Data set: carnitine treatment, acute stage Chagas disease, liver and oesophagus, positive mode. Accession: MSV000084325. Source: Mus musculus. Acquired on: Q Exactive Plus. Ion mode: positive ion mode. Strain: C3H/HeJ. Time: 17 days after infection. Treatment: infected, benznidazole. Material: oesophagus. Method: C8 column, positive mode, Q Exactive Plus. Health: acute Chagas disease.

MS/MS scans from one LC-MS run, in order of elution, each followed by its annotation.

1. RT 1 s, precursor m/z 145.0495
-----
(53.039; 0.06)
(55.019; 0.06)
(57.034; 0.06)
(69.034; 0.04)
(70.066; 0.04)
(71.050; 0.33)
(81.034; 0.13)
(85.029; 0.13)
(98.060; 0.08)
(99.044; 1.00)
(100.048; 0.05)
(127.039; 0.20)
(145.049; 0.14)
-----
Level 3: related to the [M+H-H2O]+ ion of Monomethyl glutaric acid, COC(=O)CCCC(=O)O, with +O (+15.9949 Da). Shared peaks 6, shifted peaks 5. Ion formula C6H9O4+. Suggests an extra oxygen (hydroxylated or oxidized form). The scaffold is a hypothesis.
Peak formulas, by exact mass: 53.039 C4H5+ (loss of C2H4O4); 55.019 C3H3O+ (loss of C3H6O3); 57.034 C3H5O+ (loss of C3H4O3); 69.034 C4H5O+ (loss of C2H4O3); 71.050 C4H7O+ (loss of C2H2O3); 81.034 C5H5O+ (loss of CH2O2 + H2O); 85.029 C4H5O2+ (loss of C2H4O2); 99.044 C5H7O2+ (loss of CH2O2); 127.039 C6H7O3+ (loss of H2O); 145.049 precursor

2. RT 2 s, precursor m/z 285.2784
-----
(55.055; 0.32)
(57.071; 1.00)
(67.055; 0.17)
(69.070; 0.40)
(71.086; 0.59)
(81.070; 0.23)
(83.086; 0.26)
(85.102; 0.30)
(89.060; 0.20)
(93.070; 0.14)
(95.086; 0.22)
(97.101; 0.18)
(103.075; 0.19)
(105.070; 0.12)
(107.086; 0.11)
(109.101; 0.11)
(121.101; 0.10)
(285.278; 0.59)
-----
Ion formula C18H37O2+; adduct and structure open. Estimated probability 1.00.
Peak formulas, by exact mass: 55.055 C4H7+; 57.071 C4H9+; 67.055 C5H7+; 69.070 C5H9+; 71.086 C5H11+; 81.070 C6H9+; 83.086 C6H11+; 85.102 C6H13+; 93.070 C7H9+ (loss of C11H28O2); 95.086 C7H11+ (loss of C11H26O2); 97.101 C7H13+ (loss of C11H24O2); 103.075 C5H11O2+ (loss of C13H26); 107.086 C8H11+ (loss of C10H26O2); 109.101 C8H13+ (loss of C10H24O2); 285.278 precursor

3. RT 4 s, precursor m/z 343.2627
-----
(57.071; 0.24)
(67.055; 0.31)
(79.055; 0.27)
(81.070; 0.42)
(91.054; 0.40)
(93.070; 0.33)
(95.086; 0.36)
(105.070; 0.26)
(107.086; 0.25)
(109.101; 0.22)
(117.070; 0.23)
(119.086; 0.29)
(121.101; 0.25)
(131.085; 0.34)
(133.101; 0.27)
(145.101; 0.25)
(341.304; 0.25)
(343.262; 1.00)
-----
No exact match. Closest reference: 2-Androstenone, CC12CCC3C(CCC4CC=CCC43C)C1CCC2=O ([M+H]+ 273.2213), shifted by +70.0419 (+C4H6O). 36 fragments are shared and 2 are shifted. That gives C23H34O2 ([M+H]+). The formula is firmer than the structure.
Peak formulas, by exact mass: 57.071 C4H9+; 67.055 C5H7+; 79.055 C6H7+; 81.070 C6H9+; 91.054 C7H7+; 93.070 C7H9+; 95.086 C7H11+; 105.070 C8H9+; 107.086 C8H11+; 109.101 C8H13+; 117.070 C9H9+; 119.086 C9H11+; 131.085 C10H11+; 133.101 C10H13+; 145.101 C11H13+ (loss of C12H22O2); 343.262 precursor

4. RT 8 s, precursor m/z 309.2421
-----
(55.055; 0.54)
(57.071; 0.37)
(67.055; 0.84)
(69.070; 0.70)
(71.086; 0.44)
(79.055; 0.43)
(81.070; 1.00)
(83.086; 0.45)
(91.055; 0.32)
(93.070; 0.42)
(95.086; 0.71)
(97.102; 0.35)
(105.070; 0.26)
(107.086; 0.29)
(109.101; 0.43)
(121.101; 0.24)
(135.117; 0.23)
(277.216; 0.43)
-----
Ion formula C19H33O3+; adduct and structure open. Estimated probability 1.00.
Peak formulas, by exact mass: 55.055 C4H7+; 57.071 C4H9+; 67.055 C5H7+; 69.070 C5H9+; 71.086 C5H11+; 79.055 C6H7+; 81.070 C6H9+; 83.086 C6H11+; 91.055 C7H7+; 93.070 C7H9+; 95.086 C7H11+; 97.102 C7H13+; 105.070 C8H9+; 107.086 C8H11+; 109.101 C8H13+; 135.117 C10H15+ (loss of C9H18O3); 277.216 C18H29O2+ (loss of CH4O)

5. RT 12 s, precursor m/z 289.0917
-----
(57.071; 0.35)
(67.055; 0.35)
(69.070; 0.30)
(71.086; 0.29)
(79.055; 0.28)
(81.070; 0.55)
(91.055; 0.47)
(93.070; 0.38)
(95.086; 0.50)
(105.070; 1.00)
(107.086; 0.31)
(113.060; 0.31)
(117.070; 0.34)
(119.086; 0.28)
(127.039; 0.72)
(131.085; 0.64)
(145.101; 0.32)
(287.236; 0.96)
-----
Ion formula C12H17O8+; adduct and structure open. Estimated probability 0.94.
Peak formulas, by exact mass: 57.071 C4H9+; 67.055 C5H7+; 69.070 C5H9+; 71.086 C5H11+; 79.055 C6H7+; 81.070 C6H9+; 91.055 C7H7+ (loss of C5H10O8); 93.070 C7H9+ (loss of C5H8O8); 95.086 C7H11+ (loss of C5H6O8); 105.070 C8H9+ (loss of C4H8O8); 107.086 C8H11+ (loss of C4H6O8); 113.060 C6H9O2+ (loss of C6H8O6); 117.070 C9H9+ (loss of C3H8O8); 119.086 C9H11+ (loss of C3H6O8); 127.039 C6H7O3+ (loss of C6H10O5); 131.085 C10H11+ (loss of C2H6O8)

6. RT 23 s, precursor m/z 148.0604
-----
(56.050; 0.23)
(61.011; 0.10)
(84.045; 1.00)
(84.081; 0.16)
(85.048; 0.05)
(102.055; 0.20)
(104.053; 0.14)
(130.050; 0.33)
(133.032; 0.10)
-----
Best structure, with high confidence: glutamic acid, NC(CCC(=O)O)C(=O)O (C5H9NO4, [M+H]+). Estimated probability 0.98.
Peak formulas, by exact mass: 56.050 C3H6N+ (loss of C2H4O4); 84.045 C4H6NO+ (loss of CH2O2 + H2O); 102.055 C4H8NO2+ (loss of CH2O2); 130.050 C5H8NO3+ (loss of H2O)
Chance of each structure for C5H9NO4 [M+H]+: glutamic acid, NC(CCC(=O)O)C(=O)O: 0.98; not listed: 0.02

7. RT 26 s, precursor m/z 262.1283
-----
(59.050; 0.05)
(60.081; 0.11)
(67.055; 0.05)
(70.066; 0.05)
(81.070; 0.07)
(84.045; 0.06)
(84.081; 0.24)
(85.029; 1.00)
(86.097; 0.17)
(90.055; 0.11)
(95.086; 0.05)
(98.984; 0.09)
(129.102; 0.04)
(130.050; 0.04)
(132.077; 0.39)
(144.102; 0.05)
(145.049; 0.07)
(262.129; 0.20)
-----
CAR 4:1;O2, C11H19NO6, [M+H]+; acylcarnitine by its class-specific fragments.
Peak formulas, by exact mass: 59.050 C3H7O+; 60.081 C3H10N+; 67.055 C5H7+ (loss of C6H13NO6); 70.066 C4H8N+ (loss of C7H12O6); 81.070 C6H9+ (loss of C5H11NO6); 84.045 C4H6NO+ (loss of C7H14O5); 84.081 C5H10N+ (loss of C6H10O6); 85.029 C4H5O2+ (loss of C7H15NO4); 86.097 C5H12N+ (loss of C6H8O6); 90.055 C3H8NO2+ (loss of C8H12O4); 95.086 C7H11+ (loss of C4H9NO6); 130.050 C5H8NO3+ (loss of C6H12O3); 144.102 C7H14NO2+ (loss of C4H6O4); 145.049 C6H9O4+ (loss of C5H11NO2); 262.129 precursor

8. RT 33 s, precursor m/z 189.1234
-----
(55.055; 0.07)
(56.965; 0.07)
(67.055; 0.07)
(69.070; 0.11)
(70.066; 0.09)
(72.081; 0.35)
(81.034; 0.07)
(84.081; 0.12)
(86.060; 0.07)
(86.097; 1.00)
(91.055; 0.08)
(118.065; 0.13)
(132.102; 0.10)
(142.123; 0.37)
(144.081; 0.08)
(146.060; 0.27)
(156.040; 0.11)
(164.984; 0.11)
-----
Likely formula C8H16N2O3 ([M+H]+, ion C8H17N2O3+). Estimated probability 0.91.
Peak formulas, by exact mass: 55.055 C4H7+ (loss of C4H10N2O3); 67.055 C5H7+ (loss of C3H10N2O3); 69.070 C5H9+ (loss of C3H8N2O3); 70.066 C4H8N+ (loss of C4H9NO3); 72.081 C4H10N+ (loss of C4H7NO3); 81.034 C5H5O+ (loss of C3H12N2O2); 84.081 C5H10N+ (loss of C3H7NO3); 86.060 C4H8NO+ (loss of C4H9NO2); 86.097 C5H12N+ (loss of C3H5NO3); 91.055 C7H7+ (loss of CH10N2O3); 118.065 C8H8N+ (loss of H9NO3); 132.102 C6H14NO2+ (loss of C2H3NO)

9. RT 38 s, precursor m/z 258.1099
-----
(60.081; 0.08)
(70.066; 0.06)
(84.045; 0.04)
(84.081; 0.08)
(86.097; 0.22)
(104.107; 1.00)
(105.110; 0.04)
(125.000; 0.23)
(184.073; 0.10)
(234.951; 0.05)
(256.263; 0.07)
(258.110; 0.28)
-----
Best formula C10H21NO4 as [M+K]+; not identified further.
Peak formulas, by exact mass: 60.081 C3H10N+ (loss of C7H11KO4); 70.066 C4H8N+ (loss of C6H13KO4); 84.045 C4H6NO+ (loss of C6H15KO3); 84.081 C5H10N+ (loss of C5H11KO4); 86.097 C5H12N+ (loss of C5H9KO4); 104.107 C5H14NO+ (loss of C5H7KO3); 125.000 C4H6KO2+ (loss of C6H15NO2); 184.073 C7H15KNO2+ (loss of C3H6O2); 258.110 precursor

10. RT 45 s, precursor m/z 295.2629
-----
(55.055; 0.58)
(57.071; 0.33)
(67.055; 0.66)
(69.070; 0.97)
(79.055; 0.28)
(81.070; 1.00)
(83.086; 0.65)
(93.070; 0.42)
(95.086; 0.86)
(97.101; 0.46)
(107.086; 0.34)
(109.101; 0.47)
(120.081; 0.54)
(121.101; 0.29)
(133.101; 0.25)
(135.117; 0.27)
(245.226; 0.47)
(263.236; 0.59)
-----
Not annotated.

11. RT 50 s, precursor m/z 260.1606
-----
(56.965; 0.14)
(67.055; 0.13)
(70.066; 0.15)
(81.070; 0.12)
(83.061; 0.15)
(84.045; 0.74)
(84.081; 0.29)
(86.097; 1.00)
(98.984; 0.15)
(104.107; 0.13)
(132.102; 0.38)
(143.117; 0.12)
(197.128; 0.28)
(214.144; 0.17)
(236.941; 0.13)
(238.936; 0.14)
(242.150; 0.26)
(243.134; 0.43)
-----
Likely formula C11H21N3O4 ([M+H]+, ion C11H22N3O4+). Estimated probability 0.99.
Peak formulas, by exact mass: 67.055 C5H7+ (loss of C6H15N3O4); 70.066 C4H8N+ (loss of C7H14N2O4); 81.070 C6H9+ (loss of C5H13N3O4); 83.061 C4H7N2+ (loss of C7H15NO4); 84.045 C4H6NO+ (loss of C7H16N2O3); 84.081 C5H10N+ (loss of C6H12N2O4); 86.097 C5H12N+ (loss of C6H10N2O4); 104.107 C5H14NO+ (loss of C6H8N2O3); 132.102 C6H14NO2+ (loss of C5H8N2O2); 197.128 C10H17N2O2+ (loss of CH5NO2); 242.150 C11H20N3O3+ (loss of H2O); 243.134 C11H19N2O4+ (loss of NH3)

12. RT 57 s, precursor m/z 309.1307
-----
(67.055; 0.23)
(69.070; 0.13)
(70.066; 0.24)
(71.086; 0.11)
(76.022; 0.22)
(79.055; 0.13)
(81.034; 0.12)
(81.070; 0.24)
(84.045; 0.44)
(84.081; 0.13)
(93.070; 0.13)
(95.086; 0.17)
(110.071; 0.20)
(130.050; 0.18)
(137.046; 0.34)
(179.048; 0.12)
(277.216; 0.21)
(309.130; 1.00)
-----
Ion formula C12H17N6O4+; adduct and structure open. This ion alone may not settle the call. Estimated probability 0.90.
Peak formulas, by exact mass: 67.055 C5H7+; 69.070 C5H9+; 70.066 C4H8N+; 71.086 C5H11+; 79.055 C6H7+; 81.034 C5H5O+; 81.070 C6H9+; 84.045 C4H6NO+; 84.081 C5H10N+; 93.070 C7H9+; 95.086 C7H11+; 110.071 C5H8N3+ (loss of C7H9N3O4); 130.050 C5H8NO3+ (loss of C7H9N5O); 137.046 C5H5N4O+ (loss of C7H12N2O3); 309.130 precursor
